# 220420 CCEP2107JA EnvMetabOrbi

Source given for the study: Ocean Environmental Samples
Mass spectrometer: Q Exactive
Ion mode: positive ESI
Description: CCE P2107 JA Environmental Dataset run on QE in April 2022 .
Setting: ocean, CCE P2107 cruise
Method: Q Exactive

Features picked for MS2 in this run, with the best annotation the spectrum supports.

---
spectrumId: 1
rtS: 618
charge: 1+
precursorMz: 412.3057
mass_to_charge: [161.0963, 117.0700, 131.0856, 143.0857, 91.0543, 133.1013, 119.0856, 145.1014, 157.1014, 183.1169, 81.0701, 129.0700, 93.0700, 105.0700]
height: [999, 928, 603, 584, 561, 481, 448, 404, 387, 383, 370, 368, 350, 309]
Composition C23H42NO5+; not identified further. (p = 0.97).
Peaks: 81.0701: C6H9+; 91.0543: C7H7+; 93.0700: C7H9+; 105.0700: C8H9+; 117.0700: C9H9+; 119.0856: C9H11+; 129.0700: C10H9+; 131.0856: C10H11+; 133.1013: C10H13+; 143.0857: C11H11+; 145.1014: C11H13+; 157.1014: C12H13+; 161.0963: C11H13O+; 183.1169: C14H15+

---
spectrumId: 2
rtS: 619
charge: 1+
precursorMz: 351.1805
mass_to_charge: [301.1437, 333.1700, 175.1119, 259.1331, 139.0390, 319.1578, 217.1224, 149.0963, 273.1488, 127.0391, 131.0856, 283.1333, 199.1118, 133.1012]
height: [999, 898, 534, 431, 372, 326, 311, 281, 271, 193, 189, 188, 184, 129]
C19H27O6+; most likely C19H26O6 as [M+H]+. No structure assigned. (p = 0.83).
Peaks: 127.0391: C6H7O3+; 131.0856: C10H11+; 133.1012: C10H13+; 139.0390: C7H7O3+; 149.0963: C10H13O+; 175.1119: C12H15O+ (C7H12O5 lost); 199.1118: C14H15O+ (C5H12O5 lost); 217.1224: C14H17O2+ (C5H10O4 lost); 259.1331: C16H19O3+ (C3H8O3 lost); 273.1488: C17H21O3+ (C2H6O3 lost); 283.1333: C18H19O3+ (CH8O3 lost); 301.1437: C18H21O4+ (CH6O2 lost); 333.1700: C19H25O5+ (H2O lost)

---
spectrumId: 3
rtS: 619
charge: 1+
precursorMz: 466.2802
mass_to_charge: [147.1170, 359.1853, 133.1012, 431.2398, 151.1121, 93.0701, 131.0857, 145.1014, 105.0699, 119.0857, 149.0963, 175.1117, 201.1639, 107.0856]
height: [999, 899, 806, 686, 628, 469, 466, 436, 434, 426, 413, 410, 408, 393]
C25H40NO7+; most likely C25H36O7 as [M+NH4]+. No structure assigned. (p = 0.94).
Peaks: 93.0701: C7H9+; 105.0699: C8H9+; 107.0856: C8H11+; 119.0857: C9H11+; 131.0857: C10H11+; 133.1012: C10H13+; 145.1014: C11H13+; 147.1170: C11H15+; 149.0963: C10H13O+; 151.1121: C10H15O+; 175.1117: C12H15O+; 201.1639: C15H21+

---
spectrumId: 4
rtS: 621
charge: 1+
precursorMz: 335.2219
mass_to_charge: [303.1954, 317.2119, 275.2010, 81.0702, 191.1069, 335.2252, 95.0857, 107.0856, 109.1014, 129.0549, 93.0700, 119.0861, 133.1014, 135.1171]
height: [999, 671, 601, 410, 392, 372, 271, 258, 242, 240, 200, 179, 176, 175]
Composition C20H31O4+; not identified further. (p = 1.00).
Peaks: 81.0702: C6H9+; 93.0700: C7H9+; 95.0857: C7H11+; 107.0856: C8H11+; 109.1014: C8H13+; 119.0861: C9H11+; 129.0549: C6H9O3+; 133.1014: C10H13+; 135.1171: C10H15+; 191.1069: C12H15O2+ (C8H16O2 lost); 275.2010: C18H27O2+ (C2H4O2 lost); 303.1954: C19H27O3+ (CH4O lost); 317.2119: C20H29O3+ (H2O lost); 335.2252: precursor

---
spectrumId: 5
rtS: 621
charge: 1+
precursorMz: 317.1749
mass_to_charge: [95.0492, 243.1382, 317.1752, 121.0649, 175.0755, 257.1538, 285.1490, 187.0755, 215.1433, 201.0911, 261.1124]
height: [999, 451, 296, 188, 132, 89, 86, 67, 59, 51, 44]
Composition C19H25O4+; not identified further. (p = 0.99).
Peaks: 95.0492: C6H7O+; 121.0649: C8H9O+ (C11H16O3 lost); 175.0755: C11H11O2+ (C8H14O2 lost); 187.0755: C12H11O2+ (C7H14O2 lost); 201.0911: C13H13O2+ (C6H12O2 lost); 215.1433: C15H19O+ (C4H6O3 lost); 243.1382: C16H19O2+ (C3H6O2 lost); 257.1538: C17H21O2+ (C2H4O2 lost); 261.1124: C15H17O4+ (C4H8 lost); 285.1490: C18H21O3+ (CH4O lost); 317.1752: precursor

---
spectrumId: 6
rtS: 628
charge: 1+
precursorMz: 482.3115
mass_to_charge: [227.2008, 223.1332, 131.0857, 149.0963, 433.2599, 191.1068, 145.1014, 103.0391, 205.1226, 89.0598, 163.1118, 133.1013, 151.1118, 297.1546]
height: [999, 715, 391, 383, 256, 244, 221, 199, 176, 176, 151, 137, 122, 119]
C26H44NO7+; most likely C26H40O7 as [M+NH4]+. No structure assigned. Likely class: Fatty Acyls. (p = 0.95).
Peaks: 103.0391: C4H7O3+; 131.0857: C10H11+; 133.1013: C10H13+; 145.1014: C11H13+; 149.0963: C10H13O+; 151.1118: C10H15O+; 163.1118: C11H15O+; 191.1068: C12H15O2+; 205.1226: C13H17O2+; 223.1332: C13H19O3+; 227.2008: C14H27O2+; 433.2599: C25H37O6+ (CH7NO lost)

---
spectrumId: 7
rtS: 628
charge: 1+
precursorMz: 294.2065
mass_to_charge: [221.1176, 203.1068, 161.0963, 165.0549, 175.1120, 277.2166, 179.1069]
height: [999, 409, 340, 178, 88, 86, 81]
Composition C17H28NO3+; not identified further. (p = 1.00).
Peaks: 161.0963: C11H13O+ (C6H15NO2 lost); 165.0549: C9H9O3+ (C8H19N lost); 175.1120: C12H15O+ (C5H13NO2 lost); 179.1069: C11H15O2+ (C6H13NO lost); 221.1176: C13H17O3+ (C4H11N lost)

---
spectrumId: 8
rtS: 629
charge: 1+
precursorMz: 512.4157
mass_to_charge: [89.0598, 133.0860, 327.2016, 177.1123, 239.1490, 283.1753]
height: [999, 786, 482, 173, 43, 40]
C26H58NO8+; most likely C26H54O8 as [M+NH4]+. No structure assigned. Likely class: Organooxygen compounds. (p = 0.96).
Possible structures for C26H54O8 [M+NH4]+ (probability): Dodecylheptaglycol, CCCCCCCCCCCCOCCOCCOCCOCCOCCOCCOCCO: 30%; CCCCCCCCCCC(C)OCCOCCOCCOCCOCCOCCOCCO (in silico): 5%; none of these: 65%
Peaks: 89.0598: C4H9O2+; 133.0860: C6H13O3+; 177.1123: C8H17O4+; 239.1490: C10H23O6+; 283.1753: C12H27O7+; 327.2016: C14H31O8+ (C12H27N lost)

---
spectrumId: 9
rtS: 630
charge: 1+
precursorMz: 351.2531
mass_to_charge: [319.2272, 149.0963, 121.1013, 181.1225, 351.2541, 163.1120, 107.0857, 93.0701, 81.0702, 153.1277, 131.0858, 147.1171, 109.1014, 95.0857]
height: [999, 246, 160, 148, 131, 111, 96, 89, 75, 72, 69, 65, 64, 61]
C21H35O4+; most likely C21H34O4 as [M+H]+. No structure assigned. (p = 0.75).
Peaks: 81.0702: C6H9+; 93.0701: C7H9+; 95.0857: C7H11+; 107.0857: C8H11+; 109.1014: C8H13+; 121.1013: C9H13+; 131.0858: C10H11+; 147.1171: C11H15+; 149.0963: C10H13O+; 153.1277: C10H17O+ (C11H18O3 lost); 163.1120: C11H15O+ (C10H20O3 lost); 181.1225: C11H17O2+ (C10H18O2 lost); 319.2272: C20H31O3+ (CH4O lost); 351.2541: precursor

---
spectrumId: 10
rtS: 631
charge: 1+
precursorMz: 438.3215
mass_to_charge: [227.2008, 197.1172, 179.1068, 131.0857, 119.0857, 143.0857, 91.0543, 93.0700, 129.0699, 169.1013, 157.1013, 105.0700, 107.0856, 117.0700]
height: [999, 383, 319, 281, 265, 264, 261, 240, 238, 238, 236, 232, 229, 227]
Composition C25H44NO5+; not identified further. (p = 0.99).
Peaks: 91.0543: C7H7+; 93.0700: C7H9+; 105.0700: C8H9+; 107.0856: C8H11+; 117.0700: C9H9+; 119.0857: C9H11+; 129.0699: C10H9+; 131.0857: C10H11+; 143.0857: C11H11+; 157.1013: C12H13+; 169.1013: C13H13+; 179.1068: C11H15O2+; 197.1172: C11H17O3+; 227.2008: C14H27O2+

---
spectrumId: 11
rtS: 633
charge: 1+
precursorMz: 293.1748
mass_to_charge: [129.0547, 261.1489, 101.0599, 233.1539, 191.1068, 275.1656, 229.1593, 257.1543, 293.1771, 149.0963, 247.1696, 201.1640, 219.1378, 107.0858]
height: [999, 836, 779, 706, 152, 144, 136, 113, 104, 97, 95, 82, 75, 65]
Composition C17H25O4+; not identified further. (p = 1.00).
Peaks: 101.0599: C5H9O2+ (C12H16O2 lost); 107.0858: C8H11+ (C9H14O4 lost); 129.0547: C6H9O3+ (C11H16O lost); 149.0963: C10H13O+ (C7H12O3 lost); 191.1068: C12H15O2+ (C5H10O2 lost); 201.1640: C15H21+ (C2H4O4 lost); 219.1378: C14H19O2+ (C3H6O2 lost); 229.1593: C16H21O+ (CH2O2 + H2O lost); 233.1539: C15H21O2+ (C2H4O2 lost); 247.1696: C16H23O2+ (CH2O2 lost); 257.1543: C17H21O2+ (2 H2O lost); 261.1489: C16H21O3+ (CH4O lost); 293.1771: precursor

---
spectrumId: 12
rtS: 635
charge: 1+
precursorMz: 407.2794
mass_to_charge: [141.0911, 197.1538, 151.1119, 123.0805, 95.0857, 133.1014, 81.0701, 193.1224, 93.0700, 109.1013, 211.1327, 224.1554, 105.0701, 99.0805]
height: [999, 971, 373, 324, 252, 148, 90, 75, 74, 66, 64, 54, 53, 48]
Composition C24H39O5+; not identified further. (p = 0.97).
Peaks: 81.0701: C6H9+; 93.0700: C7H9+; 95.0857: C7H11+; 99.0805: C6H11O+; 105.0701: C8H9+; 109.1013: C8H13+; 123.0805: C8H11O+; 133.1014: C10H13+; 141.0911: C8H13O2+; 151.1119: C10H15O+; 193.1224: C12H17O2+; 197.1538: C12H21O2+; 211.1327: C12H19O3+ (C12H20O2 lost)
